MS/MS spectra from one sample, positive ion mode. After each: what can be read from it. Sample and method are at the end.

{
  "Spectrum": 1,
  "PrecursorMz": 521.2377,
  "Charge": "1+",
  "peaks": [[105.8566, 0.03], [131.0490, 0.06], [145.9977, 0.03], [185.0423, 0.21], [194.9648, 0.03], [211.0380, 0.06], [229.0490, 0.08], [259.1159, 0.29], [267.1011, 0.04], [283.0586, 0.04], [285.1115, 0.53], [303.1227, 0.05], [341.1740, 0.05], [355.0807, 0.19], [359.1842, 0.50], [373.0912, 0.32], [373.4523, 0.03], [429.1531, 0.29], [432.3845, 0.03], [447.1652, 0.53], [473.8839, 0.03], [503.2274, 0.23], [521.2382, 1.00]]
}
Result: No confident match or formula. tR 3.4 min.

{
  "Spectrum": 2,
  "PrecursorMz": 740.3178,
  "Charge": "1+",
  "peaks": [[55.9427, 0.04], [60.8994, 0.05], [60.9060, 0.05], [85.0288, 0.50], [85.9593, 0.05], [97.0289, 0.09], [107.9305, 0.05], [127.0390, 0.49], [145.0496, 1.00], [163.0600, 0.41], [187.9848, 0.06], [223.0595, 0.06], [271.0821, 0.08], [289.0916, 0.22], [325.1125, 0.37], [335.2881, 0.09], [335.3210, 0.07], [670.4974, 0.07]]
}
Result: Likely formula C28H50O21 ([M+NH4]+, ion C28H54NO21+). Estimated probability 0.97. tR 3.3 min.
Chance of each structure for C28H50O21 [M+NH4]+: 5% CCCCOC1OC(CO)C(OC2OC(CO)C(OC3OC(CO)C(OC4OC(CO)C(O)C(O)C4O)C(O)C3O)C(O)C2O)C(O)C1O; 4% CCOC1C(CO)OC(OC2C(COC3OC(CO)C(OC4OC(CO)C(OCC)C(O)C4O)C(O)C3O)OC(O)C(O)C2O)C(O)C1O; 3% CCCCOC1OC(COC2OC(CO)C(O)C(O)C2O)C(OC2OC(CO)C(O)C(O)C2O)C(OC2OC(CO)C(O)C(O)C2O)C1O; 88% not listed

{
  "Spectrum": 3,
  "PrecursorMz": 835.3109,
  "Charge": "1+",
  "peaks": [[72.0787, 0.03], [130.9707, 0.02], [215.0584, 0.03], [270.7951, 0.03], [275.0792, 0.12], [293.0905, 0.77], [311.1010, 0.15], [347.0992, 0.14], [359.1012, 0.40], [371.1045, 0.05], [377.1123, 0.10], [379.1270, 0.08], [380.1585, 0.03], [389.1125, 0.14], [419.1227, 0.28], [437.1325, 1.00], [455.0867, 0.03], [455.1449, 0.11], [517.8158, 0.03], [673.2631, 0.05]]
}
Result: Unassigned. tR 3.3 min.

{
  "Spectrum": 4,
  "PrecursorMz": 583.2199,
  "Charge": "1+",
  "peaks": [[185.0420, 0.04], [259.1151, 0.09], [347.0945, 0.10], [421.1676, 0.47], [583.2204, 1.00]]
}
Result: Main product ions: 421.1676 C16H30NaO11+, 347.0945 C12H20NaO10+, 259.1151 C10H20NaO6+. Likely formula C22H40O16 ([M+Na]+, ion C22H40NaO16+). Likely class: Organooxygen compounds. Estimated probability 0.99. tR 3.3 min.
Chance of each structure for C22H40O16 [M+Na]+: 7% CCCCOC1OC(CO)C(O)C(O)C1OC1OC(CO)C(O)C(O)C1OC1OC(CO)C(O)C(O)C1O (in silico); 4% CCCCOC1OC(CO)C(OC2OC(CO)C(OC3OC(CO)C(O)C(O)C3O)C(O)C2O)C(O)C1O; 89% not listed

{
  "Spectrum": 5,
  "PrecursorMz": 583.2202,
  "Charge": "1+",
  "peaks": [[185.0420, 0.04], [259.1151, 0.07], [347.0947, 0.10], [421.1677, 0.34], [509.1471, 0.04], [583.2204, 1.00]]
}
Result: Assigned ions: 421.1677 C16H30NaO11+, 347.0947 C12H20NaO10+, 259.1151 C10H20NaO6+. Likely formula C22H40O16 ([M+Na]+, ion C22H40NaO16+). Estimated probability 0.99. tR 3.5 min.
Chance of each structure for C22H40O16 [M+Na]+: 7% CCCCOC1OC(CO)C(O)C(O)C1OC1OC(CO)C(O)C(O)C1OC1OC(CO)C(O)C(O)C1O (in silico); 4% CCCCOC1OC(CO)C(OC2OC(CO)C(OC3OC(CO)C(O)C(O)C3O)C(O)C2O)C(O)C1O; 89% not listed

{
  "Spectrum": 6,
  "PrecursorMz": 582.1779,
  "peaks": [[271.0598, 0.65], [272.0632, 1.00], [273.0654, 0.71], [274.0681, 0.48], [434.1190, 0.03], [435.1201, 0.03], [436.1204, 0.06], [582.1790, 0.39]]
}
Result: Unknown. tR 3.6 min.

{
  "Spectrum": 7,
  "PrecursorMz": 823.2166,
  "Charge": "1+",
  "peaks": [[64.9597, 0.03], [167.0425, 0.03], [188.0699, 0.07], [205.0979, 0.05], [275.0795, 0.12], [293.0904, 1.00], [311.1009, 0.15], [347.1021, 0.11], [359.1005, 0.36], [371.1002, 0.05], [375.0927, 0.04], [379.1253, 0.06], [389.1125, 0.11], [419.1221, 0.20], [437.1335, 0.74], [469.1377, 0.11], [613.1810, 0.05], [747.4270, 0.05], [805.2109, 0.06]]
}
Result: Not annotated. tR 3.4 min.

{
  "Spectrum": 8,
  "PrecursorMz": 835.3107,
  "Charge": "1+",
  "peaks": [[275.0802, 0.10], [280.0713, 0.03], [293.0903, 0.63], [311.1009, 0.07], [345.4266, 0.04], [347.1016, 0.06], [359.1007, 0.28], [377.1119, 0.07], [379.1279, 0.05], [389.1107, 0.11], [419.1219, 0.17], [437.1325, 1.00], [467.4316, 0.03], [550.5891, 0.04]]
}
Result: No confident match or formula. tR 3.3 min.

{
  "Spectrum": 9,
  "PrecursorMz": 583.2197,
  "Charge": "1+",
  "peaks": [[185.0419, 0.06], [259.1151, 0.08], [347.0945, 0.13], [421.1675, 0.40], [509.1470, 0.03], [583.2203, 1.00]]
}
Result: Likely formula C22H40O16 ([M+Na]+, ion C22H40NaO16+). Likely class: Organooxygen compounds. Estimated probability 0.99. tR 3.3 min.
Chance of each structure for C22H40O16 [M+Na]+: 7% CCCCOC1OC(CO)C(O)C(O)C1OC1OC(CO)C(O)C(O)C1OC1OC(CO)C(O)C(O)C1O (in silico); 4% CCCCOC1OC(CO)C(OC2OC(CO)C(OC3OC(CO)C(O)C(O)C3O)C(O)C2O)C(O)C1O; 89% not listed

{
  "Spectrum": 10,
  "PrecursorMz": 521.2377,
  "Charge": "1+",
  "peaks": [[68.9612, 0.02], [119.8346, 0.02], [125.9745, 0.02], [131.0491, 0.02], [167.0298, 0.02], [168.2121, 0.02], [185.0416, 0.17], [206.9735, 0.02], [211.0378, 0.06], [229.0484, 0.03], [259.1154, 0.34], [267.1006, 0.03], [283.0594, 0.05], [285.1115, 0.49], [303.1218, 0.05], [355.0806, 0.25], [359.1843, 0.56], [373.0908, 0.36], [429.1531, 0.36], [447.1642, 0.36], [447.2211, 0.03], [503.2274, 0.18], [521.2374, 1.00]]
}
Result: Unknown. tR 3.4 min.

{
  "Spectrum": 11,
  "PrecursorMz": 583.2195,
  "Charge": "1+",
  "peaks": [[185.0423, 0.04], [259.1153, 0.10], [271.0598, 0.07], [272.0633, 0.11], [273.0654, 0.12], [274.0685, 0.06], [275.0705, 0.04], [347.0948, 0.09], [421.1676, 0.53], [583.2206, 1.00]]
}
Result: Main product ions: 421.1676 C16H30NaO11+, 347.0948 C12H20NaO10+, 259.1153 C10H20NaO6+. Likely formula C22H40O16 ([M+Na]+, ion C22H40NaO16+). Estimated probability 0.94. tR 3.6 min.
Chance of each structure for C22H40O16 [M+Na]+: 7% CCCCOC1OC(CO)C(O)C(O)C1OC1OC(CO)C(O)C(O)C1OC1OC(CO)C(O)C(O)C1O (in silico); 4% CCCCOC1OC(CO)C(OC2OC(CO)C(OC3OC(CO)C(O)C(O)C3O)C(O)C2O)C(O)C1O; 89% not listed

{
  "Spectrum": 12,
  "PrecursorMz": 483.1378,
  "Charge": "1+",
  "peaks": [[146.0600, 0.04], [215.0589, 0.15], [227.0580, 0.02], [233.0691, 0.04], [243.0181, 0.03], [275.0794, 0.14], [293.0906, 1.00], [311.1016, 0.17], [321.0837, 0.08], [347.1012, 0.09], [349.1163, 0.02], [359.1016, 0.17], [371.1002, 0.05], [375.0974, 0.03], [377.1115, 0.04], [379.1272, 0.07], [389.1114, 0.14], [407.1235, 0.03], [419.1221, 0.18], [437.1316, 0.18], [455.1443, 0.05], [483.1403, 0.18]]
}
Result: Not annotated. tR 3.6 min.

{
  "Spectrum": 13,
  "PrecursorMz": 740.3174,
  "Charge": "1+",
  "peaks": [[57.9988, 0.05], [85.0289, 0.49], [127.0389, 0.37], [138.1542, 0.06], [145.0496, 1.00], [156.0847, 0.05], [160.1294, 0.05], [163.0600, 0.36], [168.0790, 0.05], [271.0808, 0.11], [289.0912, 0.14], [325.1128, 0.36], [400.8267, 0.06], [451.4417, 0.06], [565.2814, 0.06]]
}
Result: Likely formula C28H50O21 ([M+NH4]+, ion C28H54NO21+). Estimated probability 0.97. tR 3.3 min.
Chance of each structure for C28H50O21 [M+NH4]+: 5% CCCCOC1OC(CO)C(OC2OC(CO)C(OC3OC(CO)C(OC4OC(CO)C(O)C(O)C4O)C(O)C3O)C(O)C2O)C(O)C1O; 4% CCOC1C(CO)OC(OC2C(COC3OC(CO)C(OC4OC(CO)C(OCC)C(O)C4O)C(O)C3O)OC(O)C(O)C2O)C(O)C1O; 3% CCCCOC1OC(COC2OC(CO)C(O)C(O)C2O)C(OC2OC(CO)C(O)C(O)C2O)C(OC2OC(CO)C(O)C(O)C2O)C1O; 88% not listed

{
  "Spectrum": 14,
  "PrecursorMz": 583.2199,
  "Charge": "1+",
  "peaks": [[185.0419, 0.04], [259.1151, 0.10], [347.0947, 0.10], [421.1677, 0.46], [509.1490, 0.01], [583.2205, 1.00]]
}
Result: Assigned ions: 421.1677 C16H30NaO11+, 347.0947 C12H20NaO10+, 259.1151 C10H20NaO6+. Likely formula C22H40O16 ([M+Na]+, ion C22H40NaO16+). Estimated probability 0.99. tR 3.4 min.
Chance of each structure for C22H40O16 [M+Na]+: 7% CCCCOC1OC(CO)C(O)C(O)C1OC1OC(CO)C(O)C(O)C1OC1OC(CO)C(O)C(O)C1O (in silico); 4% CCCCOC1OC(CO)C(OC2OC(CO)C(OC3OC(CO)C(O)C(O)C3O)C(O)C2O)C(O)C1O; 89% not listed

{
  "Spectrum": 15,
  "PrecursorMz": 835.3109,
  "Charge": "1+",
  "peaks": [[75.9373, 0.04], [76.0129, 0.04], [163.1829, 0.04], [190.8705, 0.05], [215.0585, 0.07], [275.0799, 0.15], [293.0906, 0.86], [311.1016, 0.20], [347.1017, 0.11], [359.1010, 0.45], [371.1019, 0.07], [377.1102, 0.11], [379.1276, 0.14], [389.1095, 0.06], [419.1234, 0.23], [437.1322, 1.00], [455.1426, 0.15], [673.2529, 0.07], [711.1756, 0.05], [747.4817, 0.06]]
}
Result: No annotation. tR 3.3 min.

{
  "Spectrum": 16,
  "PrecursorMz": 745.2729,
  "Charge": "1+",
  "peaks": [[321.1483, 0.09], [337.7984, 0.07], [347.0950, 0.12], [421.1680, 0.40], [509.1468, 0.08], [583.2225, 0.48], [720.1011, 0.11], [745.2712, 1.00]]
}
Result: Fragment formulas: 509.1468 C18H30NaO15+, 421.1680 C16H30NaO11+, 347.0950 C12H20NaO10+, 321.1483 C21H21O3+. Likely formula C28H50O21 ([M+Na]+, ion C28H50NaO21+). Likely class: Organooxygen compounds. Estimated probability 0.97. tR 3.3 min.

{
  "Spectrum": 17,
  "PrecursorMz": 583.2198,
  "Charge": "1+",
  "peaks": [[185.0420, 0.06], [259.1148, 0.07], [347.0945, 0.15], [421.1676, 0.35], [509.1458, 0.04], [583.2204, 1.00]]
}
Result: Likely formula C22H40O16 ([M+Na]+, ion C22H40NaO16+). Likely class: Organooxygen compounds. Estimated probability 0.99. tR 3.3 min.
Chance of each structure for C22H40O16 [M+Na]+: 7% CCCCOC1OC(CO)C(O)C(O)C1OC1OC(CO)C(O)C(O)C1OC1OC(CO)C(O)C(O)C1O (in silico); 4% CCCCOC1OC(CO)C(OC2OC(CO)C(OC3OC(CO)C(O)C(O)C3O)C(O)C2O)C(O)C1O; 89% not listed

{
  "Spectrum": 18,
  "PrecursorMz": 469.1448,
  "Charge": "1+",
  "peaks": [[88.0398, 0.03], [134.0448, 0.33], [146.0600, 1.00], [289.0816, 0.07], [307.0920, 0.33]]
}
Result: Fragments: 307.0920 C14H15N2O6+, 289.0816 C14H13N2O5+, 146.0600 C9H8NO+, 134.0448 C4H8NO4+. Precursor ion composition C20H25N2O11+; no structure assigned. tR 3.3 min.

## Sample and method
Sample origin: Arisaema triphyllum
MS platform: Orbitrap Fusion
Material: flower
Setting: botanical garden, adult live plants
Study: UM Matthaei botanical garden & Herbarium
